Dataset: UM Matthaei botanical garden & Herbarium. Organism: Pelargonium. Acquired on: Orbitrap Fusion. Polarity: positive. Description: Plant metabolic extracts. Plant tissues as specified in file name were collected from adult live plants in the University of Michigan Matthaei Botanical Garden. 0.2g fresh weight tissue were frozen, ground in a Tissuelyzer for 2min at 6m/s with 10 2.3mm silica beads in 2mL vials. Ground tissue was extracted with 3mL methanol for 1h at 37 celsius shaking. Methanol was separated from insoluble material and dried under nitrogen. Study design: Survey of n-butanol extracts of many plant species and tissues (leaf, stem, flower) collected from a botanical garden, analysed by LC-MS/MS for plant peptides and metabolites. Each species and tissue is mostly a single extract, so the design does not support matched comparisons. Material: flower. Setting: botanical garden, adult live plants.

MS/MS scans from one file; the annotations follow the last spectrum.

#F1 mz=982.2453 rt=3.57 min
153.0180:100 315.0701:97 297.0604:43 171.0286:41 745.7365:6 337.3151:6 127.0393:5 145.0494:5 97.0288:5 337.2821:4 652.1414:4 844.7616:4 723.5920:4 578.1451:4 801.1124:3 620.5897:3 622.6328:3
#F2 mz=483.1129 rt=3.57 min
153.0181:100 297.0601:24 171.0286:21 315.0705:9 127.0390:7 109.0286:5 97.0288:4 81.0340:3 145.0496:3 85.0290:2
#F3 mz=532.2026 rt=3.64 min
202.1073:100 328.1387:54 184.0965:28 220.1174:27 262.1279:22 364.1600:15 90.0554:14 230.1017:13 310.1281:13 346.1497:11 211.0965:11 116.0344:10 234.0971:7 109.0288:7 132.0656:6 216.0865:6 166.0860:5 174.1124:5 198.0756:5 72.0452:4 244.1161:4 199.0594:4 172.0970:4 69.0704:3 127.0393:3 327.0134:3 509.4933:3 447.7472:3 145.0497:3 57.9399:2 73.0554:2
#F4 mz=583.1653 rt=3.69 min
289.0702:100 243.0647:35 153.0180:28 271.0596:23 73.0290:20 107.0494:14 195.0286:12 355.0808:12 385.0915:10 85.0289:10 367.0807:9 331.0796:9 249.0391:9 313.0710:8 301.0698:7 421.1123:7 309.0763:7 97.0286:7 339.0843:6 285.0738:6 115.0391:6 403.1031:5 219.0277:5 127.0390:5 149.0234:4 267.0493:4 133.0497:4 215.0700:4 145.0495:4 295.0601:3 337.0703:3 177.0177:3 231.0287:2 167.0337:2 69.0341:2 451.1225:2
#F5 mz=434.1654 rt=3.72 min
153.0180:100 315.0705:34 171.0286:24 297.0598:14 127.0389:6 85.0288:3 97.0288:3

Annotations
F1 (982.2453): Likely formula C21H22O13 ([2M+NH4]+, ion C42H48NO26+). Another ion of the same compound would help confirm this.
Fragment ions: 97.0288 C5H5O2+; 127.0393 C6H7O3+; 145.0494 C6H9O4+; 153.0180 C7H5O4+; 171.0286 C7H7O5+; 297.0604 C13H13O8+; 315.0701 C13H15O9+; 652.1414 C17H34NO25+
F2 (483.1129): Likely formula C21H22O13 ([M+H]+, ion C21H23O13+).
Fragment ions: 97.0288 C5H5O2+; 109.0286 C6H5O2+; 127.0390 C6H7O3+; 153.0181 C7H5O4+; 171.0286 C7H7O5+; 297.0601 C13H13O8+; 315.0705 C13H15O9+
F3 (532.2026): Composition C23H34NO13+; not identified further. Likely class: Tannins.
Fragment ions: 72.0452 C3H6NO+; 90.0554 C3H8NO2+; 109.0288 C6H5O2+; 116.0344 C4H6NO3+; 132.0656 C5H10NO3+; 166.0860 C9H12NO2+; 174.1124 C8H16NO3+; 184.0965 C9H14NO3+; 198.0756 C9H12NO4+; 202.1073 C9H16NO4+; 211.0965 C11H15O4+; 216.0865 C9H14NO5+; 220.1174 C9H18NO5+; 230.1017 C10H16NO5+; 234.0971 C9H16NO6+; 262.1279 C11H20NO6+; 310.1281 C15H20NO6+; 328.1387 C15H22NO7+; 346.1497 C15H24NO8+; 364.1600 C15H26NO9+
F4 (583.1653): Likely formula C26H30O15 ([M+H]+, ion C26H31O15+). Likely class: Flavonoids.
Fragment ions: 73.0290 C3H5O2+; 85.0289 C4H5O2+; 97.0286 C5H5O2+; 107.0494 C7H7O+; 115.0391 C5H7O3+; 127.0390 C6H7O3+; 149.0234 C8H5O3+; 153.0180 C7H5O4+; 195.0286 C9H7O5+; 243.0647 C14H11O4+; 249.0391 C12H9O6+; 267.0493 C12H11O7+; 271.0596 C15H11O5+; 289.0702 C15H13O6+; 301.0698 C16H13O6+; 309.0763 C18H13O5+; 313.0710 C17H13O6+; 355.0808 C19H15O7+; 385.0915 C20H17O8+; 403.1031 C20H19O9+; 421.1123 C20H21O10+
F5 (434.1654): Likely formula C18H24O11 ([M+NH4]+, ion C18H28NO11+).
Fragment ions: 127.0389 C6H7O3+; 153.0180 C7H5O4+; 171.0286 C7H7O5+; 315.0705 C13H15O9+
